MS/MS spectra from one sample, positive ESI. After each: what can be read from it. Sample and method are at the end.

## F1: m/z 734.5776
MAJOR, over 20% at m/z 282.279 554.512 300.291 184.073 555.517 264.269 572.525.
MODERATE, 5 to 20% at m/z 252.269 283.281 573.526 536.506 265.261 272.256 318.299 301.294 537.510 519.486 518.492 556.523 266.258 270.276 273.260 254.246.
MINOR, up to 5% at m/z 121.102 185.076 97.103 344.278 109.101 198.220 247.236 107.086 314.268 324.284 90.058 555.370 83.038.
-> Best formula C40H79NO10 as [M+H]+; not identified further. RT 428 s.
Peak formulas, by exact mass: 121.102 C9H13+ | 184.073 C9H12O4+• | 252.269 C17H34N+ | 254.246 C16H32NO+ | 264.269 C18H34N+ | 282.279 C18H36NO+ | 300.291 C18H38NO2+ | 318.299 C18H40NO3+ | 554.512 C34H68NO4+ | 572.525 C34H70NO5+ | 573.526 C38H69O3+

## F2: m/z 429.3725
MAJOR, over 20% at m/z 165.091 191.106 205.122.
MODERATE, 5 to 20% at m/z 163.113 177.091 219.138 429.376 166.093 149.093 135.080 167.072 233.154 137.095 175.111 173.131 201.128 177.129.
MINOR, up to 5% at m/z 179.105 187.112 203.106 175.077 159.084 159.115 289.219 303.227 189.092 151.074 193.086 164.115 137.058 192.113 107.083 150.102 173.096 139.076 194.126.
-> The ion is C29H49O2+. Likely class: Prenol lipids. RT 466 s.
Chance of each structure: Cc1c(C)c2c(c(C)c1O)C=CC(C)(CCCC(C)CCCC(C)CCCC(C)C)O2 as [M+H]+ (12%) | Tocopherylquinone, CC1=C(C)C(=O)C(CCC(C)(O)CCCC(C)CCCC(C)CCCC(C)C)=C(C)C1=O as [M+H-H2O]+ (9%) | Cc1c(C)c2c(c(C)c1O)CCC(C)(CCCC(C)CCCC(C)CCCC(C)(C)O)O2 as [M+H-H2O]+ (4%) | 13-hydroxy-alpha-tocopherol, Cc1c(C)c2c(c(C)c1O)CCC(C)(CCCC(C)CCCC(C)CCCC(C)CO)O2 as [M+H-H2O]+ (3%) | none of these (72%)
Peak formulas, by exact mass: 135.080 C9H11O+ | 137.095 C9H13O+ | 165.091 C10H13O2+ | 173.131 C13H17+ | 175.111 C12H15O+ | 177.091 C11H13O2+ | 187.112 C13H15O+ | 191.106 C12H15O2+ | 203.106 C13H15O2+ | 205.122 C13H17O2+ | 219.138 C14H19O2+ | 233.154 C15H21O2+ | 429.376 C29H49O2+ precursor

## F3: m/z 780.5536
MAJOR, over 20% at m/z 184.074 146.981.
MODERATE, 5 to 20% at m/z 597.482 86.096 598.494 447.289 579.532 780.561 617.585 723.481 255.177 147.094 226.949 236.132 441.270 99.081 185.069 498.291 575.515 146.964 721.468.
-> Likely formula C44H78NO8P ([M+H]+, ion C44H79NO8P+). Likely class: Glycerophospholipids. RT 471 s.
Peak formulas, by exact mass: 86.096 C5H12N+ | 99.081 C6H11O+ | 184.074 C5H15NO4P+ | 447.289 C26H42NO3P+• | 579.532 C37H71O4+ | 597.482 C32H70O7P+ | 617.585 C41H77O3+ | 780.561 C44H79NO8P+ precursor

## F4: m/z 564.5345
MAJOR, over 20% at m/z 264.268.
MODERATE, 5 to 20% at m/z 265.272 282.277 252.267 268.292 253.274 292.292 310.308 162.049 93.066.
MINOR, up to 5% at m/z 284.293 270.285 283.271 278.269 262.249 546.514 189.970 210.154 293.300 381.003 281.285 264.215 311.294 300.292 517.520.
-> Level 3: Cer 18:1;O2/18:1 | C36H69NO3 | [M+H]+. RT 467 s.
Peak formulas, by exact mass: 252.267 C17H34N+ | 264.268 C18H34N+ | 282.277 C18H36NO+ | 284.293 C18H38NO+

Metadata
Organism: Mus musculus
MS platform: impact
Genotype: ApoE knockout
Material: feces
Project: ApoE-Knockout Mice Hypoxia Antibiotics
